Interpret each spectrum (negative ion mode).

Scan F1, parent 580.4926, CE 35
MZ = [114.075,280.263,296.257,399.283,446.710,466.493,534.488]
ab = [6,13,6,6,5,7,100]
ann = ["","C18H34NO-","C18H34NO2-","","","","C34H64NO3-"]
ID: Composition C35H66NO5-; not identified further. Confidence 1.00. Observed at 409 s.

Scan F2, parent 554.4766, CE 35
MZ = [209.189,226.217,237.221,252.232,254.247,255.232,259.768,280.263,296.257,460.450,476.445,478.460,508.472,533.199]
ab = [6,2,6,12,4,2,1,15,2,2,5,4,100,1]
ann = ["C14H25O-","","C16H29O-","C16H30NO-","","","","C18H34NO-","","","C31H58NO2-","","C32H62NO3-",""]
ID: Composition C33H64NO5-; not identified further. Confidence 1.00. Observed at 410 s.

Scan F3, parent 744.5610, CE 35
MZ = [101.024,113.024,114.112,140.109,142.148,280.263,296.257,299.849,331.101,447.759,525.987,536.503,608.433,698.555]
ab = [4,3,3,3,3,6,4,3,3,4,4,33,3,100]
ann = ["","","","","","C18H34NO-","C18H34NO2-","","","","","C34H66NO3-","","C40H76NO8-"]
ID: Composition C41H78NO10-; not identified further. Likely class: Sphingolipids. Confidence 0.99. Observed at 412 s.

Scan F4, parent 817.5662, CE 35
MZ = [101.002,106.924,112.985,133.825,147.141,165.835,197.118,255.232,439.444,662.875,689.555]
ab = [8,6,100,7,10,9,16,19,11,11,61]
ann = ["","","C2H2NaO4-","","","","","C16H31O2-","","",""]
ID: Composition C41H83N2NaO10P-; not identified further. Another ion of the same compound would help confirm this. Confidence 0.94. Observed at 415 s.

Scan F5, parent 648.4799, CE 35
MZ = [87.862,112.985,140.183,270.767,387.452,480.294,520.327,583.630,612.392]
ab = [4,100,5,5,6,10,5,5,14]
ann = ["","C2H2NaO4-","","","","C24H43NNaO7-","C27H47NNaO7-","",""]
ID: Composition C36H67NNaO7-; not identified further. Another ion of the same compound would help confirm this. Confidence 0.97. Observed at 415 s.

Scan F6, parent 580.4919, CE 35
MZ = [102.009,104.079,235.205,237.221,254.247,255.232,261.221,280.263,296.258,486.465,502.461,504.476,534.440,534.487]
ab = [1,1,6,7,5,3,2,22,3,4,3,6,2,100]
ann = ["","","C16H27O-","C16H29O-","C16H32NO-","","","C18H34NO-","","","","C33H62NO2-","","C34H64NO3-"]
ID: Composition C35H66NO5-; not identified further. Confidence 1.00. Observed at 416 s.

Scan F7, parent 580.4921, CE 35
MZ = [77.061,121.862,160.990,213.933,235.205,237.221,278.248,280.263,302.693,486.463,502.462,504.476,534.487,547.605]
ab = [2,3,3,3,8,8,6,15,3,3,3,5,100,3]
ann = ["","","","","C16H27O-","C16H29O-","C18H32NO-","C18H34NO-","","","","C33H62NO2-","C34H64NO3-",""]
ID: Composition C35H66NO5-; not identified further. Confidence 1.00. Observed at 419 s.

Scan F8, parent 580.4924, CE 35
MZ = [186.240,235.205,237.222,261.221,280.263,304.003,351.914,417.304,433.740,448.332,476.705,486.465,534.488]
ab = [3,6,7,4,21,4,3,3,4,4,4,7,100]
ann = ["","C16H27O-","C16H29O-","C18H29O-","C18H34NO-","","","","","","","C33H60NO-","C34H64NO3-"]
ID: Composition C35H66NO5-; not identified further. Likely class: Fatty Acyls. Confidence 1.00. Observed at 422 s.

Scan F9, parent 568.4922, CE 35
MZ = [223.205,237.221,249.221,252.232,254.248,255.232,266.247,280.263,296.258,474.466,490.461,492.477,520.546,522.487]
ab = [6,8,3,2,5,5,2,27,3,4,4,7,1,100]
ann = ["C15H27O-","C16H29O-","","","C16H32NO-","C16H31O2-","","C18H34NO-","","C32H60NO-","C32H60NO2-","C32H62NO2-","","C33H64NO3-"]
ID: Composition C34H66NO5-; not identified further. Confidence 1.00. Observed at 435 s.

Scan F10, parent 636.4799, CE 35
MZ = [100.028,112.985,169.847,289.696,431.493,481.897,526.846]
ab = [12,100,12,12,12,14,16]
ann = ["","C2H2NaO4-","","","","",""]
ID: Composition C35H67NNaO7-; not identified further. Another ion of the same compound would help confirm this. Confidence 0.98. Observed at 439 s.

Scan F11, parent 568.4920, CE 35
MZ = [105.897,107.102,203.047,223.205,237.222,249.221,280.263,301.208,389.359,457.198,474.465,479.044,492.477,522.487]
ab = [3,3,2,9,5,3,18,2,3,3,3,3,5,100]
ann = ["","","","C15H27O-","C16H29O-","","C18H34NO-","","","","","","C32H62NO2-","C33H64NO3-"]
ID: Composition C34H66NO5-; not identified further. Confidence 1.00. Observed at 440 s.

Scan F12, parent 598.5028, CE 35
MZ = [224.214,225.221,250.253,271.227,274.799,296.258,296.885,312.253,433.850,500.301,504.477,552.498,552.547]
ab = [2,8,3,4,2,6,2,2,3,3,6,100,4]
ann = ["","C15H29O-","","C16H31O3-","","C18H34NO2-","","","","","C33H62NO2-","C34H66NO4-",""]
ID: Composition C35H68NO6-; not identified further. Likely class: Sphingolipids. Confidence 1.00. Observed at 443 s.

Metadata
Organism: Homo sapiens
MS platform: Obitrap ID-X Tribrid
Sample: decomposition stage: Fresh; clinical group: deceased body donor; method: HILIC, negative ESI, metabolomics; time: 2-10 days (fresh, pre-placement); material: tibial bone
Data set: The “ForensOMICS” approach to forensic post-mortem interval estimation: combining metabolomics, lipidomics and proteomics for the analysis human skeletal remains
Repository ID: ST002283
